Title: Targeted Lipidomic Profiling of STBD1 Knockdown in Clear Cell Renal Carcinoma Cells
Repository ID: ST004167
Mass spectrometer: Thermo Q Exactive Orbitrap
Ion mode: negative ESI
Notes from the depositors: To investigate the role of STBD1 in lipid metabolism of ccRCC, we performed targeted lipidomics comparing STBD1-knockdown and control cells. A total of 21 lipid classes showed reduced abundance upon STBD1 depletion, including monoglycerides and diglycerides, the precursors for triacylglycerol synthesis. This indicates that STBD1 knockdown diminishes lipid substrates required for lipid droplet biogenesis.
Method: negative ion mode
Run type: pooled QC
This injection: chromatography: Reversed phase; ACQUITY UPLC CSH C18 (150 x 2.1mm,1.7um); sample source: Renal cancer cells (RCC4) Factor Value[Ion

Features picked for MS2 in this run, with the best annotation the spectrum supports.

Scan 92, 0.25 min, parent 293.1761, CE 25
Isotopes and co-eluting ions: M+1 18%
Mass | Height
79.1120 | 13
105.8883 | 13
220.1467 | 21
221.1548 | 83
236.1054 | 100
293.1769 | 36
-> The ion is C17H25O4-.
Peak assignments: m/z 293.1769 C17H25O4- (precursor) | m/z 236.1054 C13H16O4-• | m/z 221.1548 C14H21O2- (C3H4O2 lost) | m/z 220.1467 C14H20O2-•

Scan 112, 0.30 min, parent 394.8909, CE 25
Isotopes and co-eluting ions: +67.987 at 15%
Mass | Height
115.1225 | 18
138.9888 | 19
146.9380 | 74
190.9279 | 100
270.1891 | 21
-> Unknown.

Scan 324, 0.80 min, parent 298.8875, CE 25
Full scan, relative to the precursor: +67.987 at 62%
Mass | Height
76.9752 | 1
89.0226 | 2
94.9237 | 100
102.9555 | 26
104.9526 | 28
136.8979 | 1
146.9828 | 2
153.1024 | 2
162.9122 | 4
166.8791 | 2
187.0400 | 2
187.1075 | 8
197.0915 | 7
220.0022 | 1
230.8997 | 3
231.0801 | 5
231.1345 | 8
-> Unassigned.

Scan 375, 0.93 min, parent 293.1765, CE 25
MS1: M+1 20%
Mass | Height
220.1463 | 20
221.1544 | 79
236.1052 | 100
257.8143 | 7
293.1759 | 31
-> Ion C17H25O4-, likely [M-H]- of C17H26O4; structure open.
Structure candidates for C17H26O4 [M-H]-, most likely first: CC(C)(C)C1=CC(O)(CCC(=O)O)C=C(C(C)(C)C)C1=O 37% | CCOC(=O)C1=CC(O)(C(C)(C)C)C(=O)C(C(C)(C)C)=C1 4% | (3,5-ditert-butyl-4-hydroxyphenyl) 3-hydroxypropanoate, CC(C)(C)c1cc(OC(=O)CCO)cc(C(C)(C)C)c1O 4% | none of these 55%
Peak assignments: m/z 293.1759 C17H25O4- (precursor) | m/z 236.1052 C13H16O4-• | m/z 221.1544 C14H21O2- (C3H4O2 lost) | m/z 220.1463 C14H20O2-•

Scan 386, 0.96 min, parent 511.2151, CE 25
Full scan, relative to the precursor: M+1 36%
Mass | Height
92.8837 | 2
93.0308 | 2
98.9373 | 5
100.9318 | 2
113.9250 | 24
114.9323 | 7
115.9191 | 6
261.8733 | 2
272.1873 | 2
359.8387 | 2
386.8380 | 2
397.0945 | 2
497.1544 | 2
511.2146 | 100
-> Not annotated.

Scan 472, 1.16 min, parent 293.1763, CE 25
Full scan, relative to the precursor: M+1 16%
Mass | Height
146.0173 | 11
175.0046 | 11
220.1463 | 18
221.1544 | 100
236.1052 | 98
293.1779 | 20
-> Ion C17H25O4-, likely [M-H]- of C17H26O4; structure open.
Structure candidates for C17H26O4 [M-H]-, most likely first: CC(C)(C)C1=CC(O)(CCC(=O)O)C=C(C(C)(C)C)C1=O 36% | CCOC(=O)C1=CC(O)(C(C)(C)C)C(=O)C(C(C)(C)C)=C1 4% | (3,5-ditert-butyl-4-hydroxyphenyl) 3-hydroxypropanoate, CC(C)(C)c1cc(OC(=O)CCO)cc(C(C)(C)C)c1O 4% | none of these 56%
Peak assignments: m/z 293.1779 C17H25O4- (precursor) | m/z 236.1052 C13H16O4-• | m/z 221.1544 C14H21O2- (C3H4O2 lost) | m/z 220.1463 C14H20O2-•

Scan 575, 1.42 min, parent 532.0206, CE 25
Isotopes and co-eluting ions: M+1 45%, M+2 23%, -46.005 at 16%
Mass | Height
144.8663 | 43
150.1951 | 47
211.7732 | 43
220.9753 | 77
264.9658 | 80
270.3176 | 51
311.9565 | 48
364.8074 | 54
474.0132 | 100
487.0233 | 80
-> Unassigned.

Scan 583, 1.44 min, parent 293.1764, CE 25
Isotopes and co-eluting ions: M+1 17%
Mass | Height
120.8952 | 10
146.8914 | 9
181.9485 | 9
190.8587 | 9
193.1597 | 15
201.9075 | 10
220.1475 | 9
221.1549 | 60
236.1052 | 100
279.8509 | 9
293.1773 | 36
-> Ion C17H25O4-, likely [M-H]- of C17H26O4; structure open.
Structure candidates for C17H26O4 [M-H]-, most likely first: CC(C)(C)C1=CC(O)(CCC(=O)O)C=C(C(C)(C)C)C1=O 35% | CCOC(=O)C1=CC(O)(C(C)(C)C)C(=O)C(C(C)(C)C)=C1 4% | (3,5-ditert-butyl-4-hydroxyphenyl) 3-hydroxypropanoate, CC(C)(C)c1cc(OC(=O)CCO)cc(C(C)(C)C)c1O 4% | none of these 57%
Peak assignments: m/z 293.1773 C17H25O4- (precursor) | m/z 236.1052 C13H16O4-• | m/z 221.1549 C14H21O2- (C3H4O2 lost) | m/z 193.1597 C13H21O- (C4H4O3 lost)

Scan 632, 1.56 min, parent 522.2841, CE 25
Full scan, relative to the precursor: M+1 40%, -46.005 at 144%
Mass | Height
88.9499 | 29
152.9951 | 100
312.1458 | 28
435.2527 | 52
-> The ion is C24H45NO9P-. Class: Glycerophospholipids.
Peak assignments: m/z 435.2527 C21H40O7P- (C3H5NO2 lost) | m/z 312.1458 C15H22NO6- | m/z 152.9951 C3H6O5P-

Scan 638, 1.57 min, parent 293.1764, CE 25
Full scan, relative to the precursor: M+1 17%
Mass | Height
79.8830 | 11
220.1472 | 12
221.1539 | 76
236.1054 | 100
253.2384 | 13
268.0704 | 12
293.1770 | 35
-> Ion C17H25O4-, likely [M-H]- of C17H26O4; structure open.
Structure candidates for C17H26O4 [M-H]-, most likely first: CC(C)(C)C1=CC(O)(CCC(=O)O)C=C(C(C)(C)C)C1=O 36% | CCOC(=O)C1=CC(O)(C(C)(C)C)C(=O)C(C(C)(C)C)=C1 4% | (3,5-ditert-butyl-4-hydroxyphenyl) 3-hydroxypropanoate, CC(C)(C)c1cc(OC(=O)CCO)cc(C(C)(C)C)c1O 4% | none of these 56%
Peak assignments: m/z 293.1770 C17H25O4- (precursor) | m/z 236.1054 C13H16O4-• | m/z 221.1539 C14H21O2- (C3H4O2 lost) | m/z 220.1472 C14H20O2-•

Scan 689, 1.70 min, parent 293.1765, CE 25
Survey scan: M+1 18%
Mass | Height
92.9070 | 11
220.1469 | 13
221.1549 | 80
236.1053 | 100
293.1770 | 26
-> Ion C17H25O4-, likely [M-H]- of C17H26O4; structure open.
Structure candidates for C17H26O4 [M-H]-, most likely first: CC(C)(C)C1=CC(O)(CCC(=O)O)C=C(C(C)(C)C)C1=O 37% | CCOC(=O)C1=CC(O)(C(C)(C)C)C(=O)C(C(C)(C)C)=C1 4% | (3,5-ditert-butyl-4-hydroxyphenyl) 3-hydroxypropanoate, CC(C)(C)c1cc(OC(=O)CCO)cc(C(C)(C)C)c1O 4% | none of these 55%
Peak assignments: m/z 293.1770 C17H25O4- (precursor) | m/z 236.1053 C13H16O4-• | m/z 221.1549 C14H21O2- (C3H4O2 lost) | m/z 220.1469 C14H20O2-•

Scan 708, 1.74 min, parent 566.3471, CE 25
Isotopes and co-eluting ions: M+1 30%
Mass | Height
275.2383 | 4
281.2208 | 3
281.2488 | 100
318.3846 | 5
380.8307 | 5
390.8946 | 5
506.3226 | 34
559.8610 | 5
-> Lipid: LPC 18:1 (C26H52NO7P, [M+HCOO]-).
Peak assignments: m/z 281.2488 C18H33O2- | m/z 275.2383 C19H31O-

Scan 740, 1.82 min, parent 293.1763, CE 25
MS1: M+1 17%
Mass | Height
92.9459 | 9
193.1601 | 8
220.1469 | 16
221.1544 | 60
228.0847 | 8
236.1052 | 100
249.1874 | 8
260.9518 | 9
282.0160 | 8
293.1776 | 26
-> Ion C17H25O4-, likely [M-H]- of C17H26O4; structure open.
Structure candidates for C17H26O4 [M-H]-, most likely first: CC(C)(C)C1=CC(O)(CCC(=O)O)C=C(C(C)(C)C)C1=O 36% | CCOC(=O)C1=CC(O)(C(C)(C)C)C(=O)C(C(C)(C)C)=C1 4% | (3,5-ditert-butyl-4-hydroxyphenyl) 3-hydroxypropanoate, CC(C)(C)c1cc(OC(=O)CCO)cc(C(C)(C)C)c1O 4% | none of these 56%
Peak assignments: m/z 293.1776 C17H25O4- (precursor) | m/z 236.1052 C13H16O4-• | m/z 221.1544 C14H21O2- (C3H4O2 lost) | m/z 220.1469 C14H20O2-• | m/z 193.1601 C13H21O- (C4H4O3 lost)

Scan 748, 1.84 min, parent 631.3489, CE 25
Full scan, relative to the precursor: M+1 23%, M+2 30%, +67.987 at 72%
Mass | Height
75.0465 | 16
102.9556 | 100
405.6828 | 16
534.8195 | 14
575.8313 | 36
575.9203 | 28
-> Not annotated.

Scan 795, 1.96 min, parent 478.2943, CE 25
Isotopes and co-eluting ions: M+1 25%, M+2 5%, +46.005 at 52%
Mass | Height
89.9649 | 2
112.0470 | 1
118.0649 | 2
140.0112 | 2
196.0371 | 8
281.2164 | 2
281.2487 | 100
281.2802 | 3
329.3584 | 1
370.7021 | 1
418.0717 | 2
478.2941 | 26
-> Fragments are those of a lysophosphatidylethanolamine. Mass fits LPE 18:1, C23H46NO7P, as [M-H]-.
Peak assignments: m/z 478.2941 C23H45NO7P- (precursor) | m/z 281.2487 C18H33O2- (C5H12NO5P lost) | m/z 196.0371 C5H11NO5P-

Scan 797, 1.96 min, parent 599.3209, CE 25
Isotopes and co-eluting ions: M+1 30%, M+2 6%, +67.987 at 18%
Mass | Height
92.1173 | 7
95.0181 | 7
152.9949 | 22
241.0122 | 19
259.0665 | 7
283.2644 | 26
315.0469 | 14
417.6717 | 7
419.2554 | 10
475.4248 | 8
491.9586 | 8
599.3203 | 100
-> Lipid: LPI 18:0 (C27H53O12P, [M-H]-).
Peak assignments: m/z 599.3203 C27H52O12P- (precursor) | m/z 283.2644 C18H35O2- | m/z 241.0122 C6H10O8P- | m/z 152.9949 C3H6O5P-

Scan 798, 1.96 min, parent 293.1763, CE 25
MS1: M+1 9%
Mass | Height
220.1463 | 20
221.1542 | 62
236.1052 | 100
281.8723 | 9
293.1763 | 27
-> Ion C17H25O4-, likely [M-H]- of C17H26O4; structure open.
Structure candidates for C17H26O4 [M-H]-, most likely first: CC(C)(C)C1=CC(O)(CCC(=O)O)C=C(C(C)(C)C)C1=O 37% | CCOC(=O)C1=CC(O)(C(C)(C)C)C(=O)C(C(C)(C)C)=C1 4% | (3,5-ditert-butyl-4-hydroxyphenyl) 3-hydroxypropanoate, CC(C)(C)c1cc(OC(=O)CCO)cc(C(C)(C)C)c1O 4% | none of these 55%
Peak assignments: m/z 293.1763 C17H25O4- (precursor) | m/z 236.1052 C13H16O4-• | m/z 221.1542 C14H21O2- (C3H4O2 lost) | m/z 220.1463 C14H20O2-•

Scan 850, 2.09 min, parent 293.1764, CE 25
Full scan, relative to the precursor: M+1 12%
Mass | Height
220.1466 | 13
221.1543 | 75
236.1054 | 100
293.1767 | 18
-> Ion C17H25O4-, likely [M-H]- of C17H26O4; structure open.
Structure candidates for C17H26O4 [M-H]-, most likely first: CC(C)(C)C1=CC(O)(CCC(=O)O)C=C(C(C)(C)C)C1=O 37% | CCOC(=O)C1=CC(O)(C(C)(C)C)C(=O)C(C(C)(C)C)=C1 4% | (3,5-ditert-butyl-4-hydroxyphenyl) 3-hydroxypropanoate, CC(C)(C)c1cc(OC(=O)CCO)cc(C(C)(C)C)c1O 4% | none of these 55%
Peak assignments: m/z 293.1767 C17H25O4- (precursor) | m/z 236.1054 C13H16O4-• | m/z 221.1543 C14H21O2- (C3H4O2 lost) | m/z 220.1466 C14H20O2-•

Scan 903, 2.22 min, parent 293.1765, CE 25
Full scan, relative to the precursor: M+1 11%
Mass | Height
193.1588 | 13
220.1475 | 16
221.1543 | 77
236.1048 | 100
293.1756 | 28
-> Ion C17H25O4-, likely [M-H]- of C17H26O4; structure open.
Structure candidates for C17H26O4 [M-H]-, most likely first: CC(C)(C)C1=CC(O)(CCC(=O)O)C=C(C(C)(C)C)C1=O 37% | CCOC(=O)C1=CC(O)(C(C)(C)C)C(=O)C(C(C)(C)C)=C1 4% | (3,5-ditert-butyl-4-hydroxyphenyl) 3-hydroxypropanoate, CC(C)(C)c1cc(OC(=O)CCO)cc(C(C)(C)C)c1O 4% | none of these 55%
Peak assignments: m/z 293.1756 C17H25O4- (precursor) | m/z 236.1048 C13H16O4-• | m/z 221.1543 C14H21O2- (C3H4O2 lost) | m/z 220.1475 C14H20O2-• | m/z 193.1588 C13H21O- (C4H4O3 lost)

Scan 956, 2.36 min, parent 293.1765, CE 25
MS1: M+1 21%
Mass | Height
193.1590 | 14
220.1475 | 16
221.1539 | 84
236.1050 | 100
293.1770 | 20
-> Ion C17H25O4-, likely [M-H]- of C17H26O4; structure open.
Structure candidates for C17H26O4 [M-H]-, most likely first: CC(C)(C)C1=CC(O)(CCC(=O)O)C=C(C(C)(C)C)C1=O 37% | CCOC(=O)C1=CC(O)(C(C)(C)C)C(=O)C(C(C)(C)C)=C1 4% | (3,5-ditert-butyl-4-hydroxyphenyl) 3-hydroxypropanoate, CC(C)(C)c1cc(OC(=O)CCO)cc(C(C)(C)C)c1O 4% | none of these 55%
Peak assignments: m/z 293.1770 C17H25O4- (precursor) | m/z 236.1050 C13H16O4-• | m/z 221.1539 C14H21O2- (C3H4O2 lost) | m/z 220.1475 C14H20O2-• | m/z 193.1590 C13H21O- (C4H4O3 lost)

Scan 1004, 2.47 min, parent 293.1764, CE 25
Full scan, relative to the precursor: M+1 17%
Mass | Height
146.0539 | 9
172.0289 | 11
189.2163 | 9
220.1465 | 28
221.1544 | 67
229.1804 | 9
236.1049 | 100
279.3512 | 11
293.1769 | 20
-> Ion C17H25O4-, likely [M-H]- of C17H26O4; structure open.
Structure candidates for C17H26O4 [M-H]-, most likely first: CC(C)(C)C1=CC(O)(CCC(=O)O)C=C(C(C)(C)C)C1=O 36% | CCOC(=O)C1=CC(O)(C(C)(C)C)C(=O)C(C(C)(C)C)=C1 4% | (3,5-ditert-butyl-4-hydroxyphenyl) 3-hydroxypropanoate, CC(C)(C)c1cc(OC(=O)CCO)cc(C(C)(C)C)c1O 4% | none of these 56%
Peak assignments: m/z 293.1769 C17H25O4- (precursor) | m/z 236.1049 C13H16O4-• | m/z 221.1544 C14H21O2- (C3H4O2 lost) | m/z 220.1465 C14H20O2-•

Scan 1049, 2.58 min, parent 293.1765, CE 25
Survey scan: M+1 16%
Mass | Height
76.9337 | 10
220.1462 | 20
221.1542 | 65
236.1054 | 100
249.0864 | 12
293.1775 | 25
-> Ion C17H25O4-, likely [M-H]- of C17H26O4; structure open.
Structure candidates for C17H26O4 [M-H]-, most likely first: CC(C)(C)C1=CC(O)(CCC(=O)O)C=C(C(C)(C)C)C1=O 36% | CCOC(=O)C1=CC(O)(C(C)(C)C)C(=O)C(C(C)(C)C)=C1 4% | (3,5-ditert-butyl-4-hydroxyphenyl) 3-hydroxypropanoate, CC(C)(C)c1cc(OC(=O)CCO)cc(C(C)(C)C)c1O 4% | none of these 56%
Peak assignments: m/z 293.1775 C17H25O4- (precursor) | m/z 236.1054 C13H16O4-• | m/z 221.1542 C14H21O2- (C3H4O2 lost) | m/z 220.1462 C14H20O2-•

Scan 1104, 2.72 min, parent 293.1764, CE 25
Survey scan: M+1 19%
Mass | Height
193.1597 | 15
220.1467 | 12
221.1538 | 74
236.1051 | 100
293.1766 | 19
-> Ion C17H25O4-, likely [M-H]- of C17H26O4; structure open.
Structure candidates for C17H26O4 [M-H]-, most likely first: CC(C)(C)C1=CC(O)(CCC(=O)O)C=C(C(C)(C)C)C1=O 37% | CCOC(=O)C1=CC(O)(C(C)(C)C)C(=O)C(C(C)(C)C)=C1 4% | (3,5-ditert-butyl-4-hydroxyphenyl) 3-hydroxypropanoate, CC(C)(C)c1cc(OC(=O)CCO)cc(C(C)(C)C)c1O 4% | none of these 55%
Peak assignments: m/z 293.1766 C17H25O4- (precursor) | m/z 236.1051 C13H16O4-• | m/z 221.1538 C14H21O2- (C3H4O2 lost) | m/z 220.1467 C14H20O2-• | m/z 193.1597 C13H21O- (C4H4O3 lost)

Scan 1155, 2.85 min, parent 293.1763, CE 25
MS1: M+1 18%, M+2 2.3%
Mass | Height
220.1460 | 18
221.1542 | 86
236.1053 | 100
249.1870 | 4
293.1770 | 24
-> Ion C17H25O4-, likely [M-H]- of C17H26O4; structure open.
Structure candidates for C17H26O4 [M-H]-, most likely first: CC(C)(C)C1=CC(O)(CCC(=O)O)C=C(C(C)(C)C)C1=O 37% | CCOC(=O)C1=CC(O)(C(C)(C)C)C(=O)C(C(C)(C)C)=C1 4% | (3,5-ditert-butyl-4-hydroxyphenyl) 3-hydroxypropanoate, CC(C)(C)c1cc(OC(=O)CCO)cc(C(C)(C)C)c1O 4% | none of these 55%
Peak assignments: m/z 293.1770 C17H25O4- (precursor) | m/z 236.1053 C13H16O4-• | m/z 221.1542 C14H21O2- (C3H4O2 lost) | m/z 220.1460 C14H20O2-•

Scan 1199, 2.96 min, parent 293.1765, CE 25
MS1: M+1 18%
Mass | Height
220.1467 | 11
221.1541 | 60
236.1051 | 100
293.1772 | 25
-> Ion C17H25O4-, likely [M-H]- of C17H26O4; structure open.
Structure candidates for C17H26O4 [M-H]-, most likely first: CC(C)(C)C1=CC(O)(CCC(=O)O)C=C(C(C)(C)C)C1=O 37% | CCOC(=O)C1=CC(O)(C(C)(C)C)C(=O)C(C(C)(C)C)=C1 4% | (3,5-ditert-butyl-4-hydroxyphenyl) 3-hydroxypropanoate, CC(C)(C)c1cc(OC(=O)CCO)cc(C(C)(C)C)c1O 4% | none of these 55%
Peak assignments: m/z 293.1772 C17H25O4- (precursor) | m/z 236.1051 C13H16O4-• | m/z 221.1541 C14H21O2- (C3H4O2 lost) | m/z 220.1467 C14H20O2-•
